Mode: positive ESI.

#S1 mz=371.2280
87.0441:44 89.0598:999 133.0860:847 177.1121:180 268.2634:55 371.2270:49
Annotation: C16H34O9, seen as [M+H]+; assigned to Octaethylene glycol, OCCOCCOCCOCCOCCOCCOCCOCCO. Class: Organooxygen compounds.
Chance of each structure for C16H34O9 [M+H]+: Octaethylene glycol, OCCOCCOCCOCCOCCOCCOCCOCCO, p=0.92; something else, p=0.08

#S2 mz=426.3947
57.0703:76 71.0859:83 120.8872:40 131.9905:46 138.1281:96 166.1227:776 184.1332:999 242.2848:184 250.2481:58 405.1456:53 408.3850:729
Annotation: Ion C26H52NO3+, likely [M+H]+ of C26H51NO3; structure open. Class: Fatty Acyls.
Chance of each structure for C26H51NO3 [M+H]+: CCCCCCCCCCCCCCCCNC(=O)CCCCCCCCC(=O)O (in silico), p=0.20; something else, p=0.80

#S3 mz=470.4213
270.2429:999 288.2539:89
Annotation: Ion C28H56NO4+, likely [M+H]+ of C28H55NO4; structure open. Class: Fatty Acyls.
Chance of each structure for C28H55NO4 [M+H]+: 2-[dodecanoyl(2-hydroxyethyl)amino]ethyl dodecanoate, CCCCCCCCCCCC(=O)OCCN(CCO)C(=O)CCCCCCCCCCC, p=0.43; 2-(2-dodecanoyloxyethylamino)ethyl dodecanoate, CCCCCCCCCCCC(=O)OCCNCCOC(=O)CCCCCCCCCCC, p=0.08; something else, p=0.49

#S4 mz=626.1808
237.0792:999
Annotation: No annotation.

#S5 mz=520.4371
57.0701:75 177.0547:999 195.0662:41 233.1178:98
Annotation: Ion C32H58NO4+, likely [M+NH4]+ of C32H54O4; structure open.

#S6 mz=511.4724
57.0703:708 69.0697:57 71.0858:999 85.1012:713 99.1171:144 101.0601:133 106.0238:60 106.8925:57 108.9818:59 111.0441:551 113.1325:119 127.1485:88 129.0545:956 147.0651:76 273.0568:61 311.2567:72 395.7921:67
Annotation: The ion is C32H63O4+. Class: Fatty Acyls.

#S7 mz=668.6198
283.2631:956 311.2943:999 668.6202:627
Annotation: The ion is C41H82NO5+.

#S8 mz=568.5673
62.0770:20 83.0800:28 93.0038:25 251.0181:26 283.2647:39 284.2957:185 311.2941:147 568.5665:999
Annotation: The ion is C36H74NO3+.

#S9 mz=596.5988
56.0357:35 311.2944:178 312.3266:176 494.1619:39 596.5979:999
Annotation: The ion is C38H78NO3+.

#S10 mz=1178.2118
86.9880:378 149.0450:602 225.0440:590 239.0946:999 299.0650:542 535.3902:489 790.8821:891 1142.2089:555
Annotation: Unassigned.

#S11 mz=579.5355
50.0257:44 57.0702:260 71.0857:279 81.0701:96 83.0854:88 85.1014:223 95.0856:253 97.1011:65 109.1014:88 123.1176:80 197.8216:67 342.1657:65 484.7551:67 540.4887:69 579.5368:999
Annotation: The ion is C37H71O4+. Class: Glycerolipids.

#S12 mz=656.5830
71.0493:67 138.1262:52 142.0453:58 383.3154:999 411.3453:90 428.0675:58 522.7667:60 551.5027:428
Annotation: Ion C39H78NO6+, likely [M+NH4]+ of C39H74O6; structure open. Class: Glycerolipids.

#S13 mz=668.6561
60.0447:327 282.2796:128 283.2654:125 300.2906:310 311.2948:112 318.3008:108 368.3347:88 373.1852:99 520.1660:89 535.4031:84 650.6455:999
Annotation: Level 4: C42H85NO4 | [M+H]+.

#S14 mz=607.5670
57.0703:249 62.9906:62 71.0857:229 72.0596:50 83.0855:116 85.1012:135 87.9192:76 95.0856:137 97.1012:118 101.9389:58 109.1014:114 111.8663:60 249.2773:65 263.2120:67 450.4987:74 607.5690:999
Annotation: The ion is C39H75O4+. Class: Glycerolipids.

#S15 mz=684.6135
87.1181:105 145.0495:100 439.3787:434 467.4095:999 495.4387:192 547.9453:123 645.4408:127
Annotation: [M+NH4]+ of TG 38:0, C41H78O6 (rule-based lipid annotation). Only the total of carbons and double bonds is known.

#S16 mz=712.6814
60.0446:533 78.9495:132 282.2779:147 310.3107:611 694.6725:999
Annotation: Ion C44H90NO5+, likely [M+H]+ of C44H89NO5; structure open. Class: Sphingolipids.

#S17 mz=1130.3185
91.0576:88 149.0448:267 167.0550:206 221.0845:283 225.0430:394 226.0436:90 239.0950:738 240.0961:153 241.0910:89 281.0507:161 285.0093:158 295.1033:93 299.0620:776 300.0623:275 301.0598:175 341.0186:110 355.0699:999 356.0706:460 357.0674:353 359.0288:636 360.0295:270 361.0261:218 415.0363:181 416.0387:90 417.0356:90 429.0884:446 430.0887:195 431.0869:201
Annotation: No annotation.

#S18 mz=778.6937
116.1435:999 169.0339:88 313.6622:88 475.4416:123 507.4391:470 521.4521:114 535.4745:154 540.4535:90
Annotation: The ion is C48H92NO6+. Class: Glycerolipids.

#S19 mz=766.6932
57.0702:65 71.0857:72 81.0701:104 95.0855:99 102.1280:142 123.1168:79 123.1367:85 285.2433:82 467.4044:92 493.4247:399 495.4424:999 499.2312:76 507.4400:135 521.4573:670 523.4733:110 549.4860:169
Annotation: The ion is C47H92NO6+. Class: Glycerolipids.

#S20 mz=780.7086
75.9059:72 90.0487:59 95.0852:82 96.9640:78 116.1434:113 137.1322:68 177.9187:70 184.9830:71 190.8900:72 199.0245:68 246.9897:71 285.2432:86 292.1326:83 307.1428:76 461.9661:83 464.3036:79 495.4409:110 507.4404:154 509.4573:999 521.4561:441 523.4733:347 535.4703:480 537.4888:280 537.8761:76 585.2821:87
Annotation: The ion is C48H94NO6+. Class: Glycerolipids.

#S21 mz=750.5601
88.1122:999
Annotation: Unassigned.

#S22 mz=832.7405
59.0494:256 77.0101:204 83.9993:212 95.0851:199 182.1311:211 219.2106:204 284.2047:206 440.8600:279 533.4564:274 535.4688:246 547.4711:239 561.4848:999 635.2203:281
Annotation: [M+NH4]+ of TG 49:3, C52H94O6 (rule-based lipid annotation).

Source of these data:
Sample origin: Homo sapiens
Instrument: Thermo Q Exactive Orbitrap
Extract: butanol-methanol (1:1)
Material: LNCaP AI cells
Method: positive polarity, reversed-phase C18
Sample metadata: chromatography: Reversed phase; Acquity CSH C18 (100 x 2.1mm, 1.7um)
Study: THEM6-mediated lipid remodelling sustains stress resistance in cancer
